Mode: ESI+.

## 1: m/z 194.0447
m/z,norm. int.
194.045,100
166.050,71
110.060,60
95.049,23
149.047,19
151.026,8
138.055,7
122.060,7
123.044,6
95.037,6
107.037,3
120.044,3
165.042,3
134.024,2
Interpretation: Level 3: related to the [M+H]+ ion of Coixol, COc1ccc2[nH]c(=O)oc2c1, with +CO (+27.9949 Da). Likely C9H7NO4, observed as [M+H]+. The scaffold is a hypothesis. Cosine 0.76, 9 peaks. Retention 110 s.
Assigned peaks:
194.045 C9H8NO4+ (precursor)
166.050 C8H8NO3+ (CO lost)
151.026 C7H5NO3+•
138.055 C7H8NO2+ (C2O2 lost)
134.024 C7H4NO2+ (C2H4O2 lost)
123.044 C7H7O2+ (C2HNO2 lost)
122.060 C7H8NO+ (C2O3 lost)
110.060 C6H8NO+ (C3O3 lost)
95.049 C6H7O+ (C3HNO3 lost)

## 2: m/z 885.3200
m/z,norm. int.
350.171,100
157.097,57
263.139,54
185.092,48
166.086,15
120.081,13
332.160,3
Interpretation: Unassigned. Retention 112 s.

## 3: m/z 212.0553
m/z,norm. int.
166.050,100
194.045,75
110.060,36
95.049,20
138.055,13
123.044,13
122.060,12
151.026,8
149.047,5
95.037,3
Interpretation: The ion is C9H10NO5+. Class: Benzoxazines. Retention 110 s.
Assigned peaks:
194.045 C9H8NO4+ (H2O lost)
166.050 C8H8NO3+ (CH2O2 lost)
138.055 C7H8NO2+ (C2H2O3 lost)
123.044 C7H7O2+ (C2H3NO3 lost)
122.060 C7H8NO+ (C2H2O4 lost)
110.060 C6H8NO+ (C3H2O4 lost)
95.049 C6H7O+ (C3H3NO4 lost)

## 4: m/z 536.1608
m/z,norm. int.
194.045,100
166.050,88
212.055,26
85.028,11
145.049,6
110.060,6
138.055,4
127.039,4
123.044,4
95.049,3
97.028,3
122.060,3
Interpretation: The ion is C21H30NO15+. Class: Benzoxazines. Retention 110 s.
Assigned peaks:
212.055 C9H10NO5+
194.045 C9H8NO4+
166.050 C8H8NO3+
145.049 C6H9O4+
138.055 C7H8NO2+
127.039 C6H7O3+
110.060 C6H8NO+
85.028 C4H5O2+

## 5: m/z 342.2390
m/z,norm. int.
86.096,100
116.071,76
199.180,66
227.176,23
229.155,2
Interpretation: The ion is C17H32N3O4+. May be an in-source fragment. Retention 115 s.
Assigned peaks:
227.176 C12H23N2O2+ (C5H9NO2 lost)
199.180 C11H23N2O+ (C6H9NO3 lost)
116.071 C5H10NO2+
86.096 C5H12N+

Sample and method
Sample origin: Zea mays, Bacillus subtilis
Acquired on: Q-Exactive
Preparation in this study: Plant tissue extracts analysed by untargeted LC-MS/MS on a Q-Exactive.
This injection: time: time point T2; material: seed
Study: Corn Time Laps II
MassIVE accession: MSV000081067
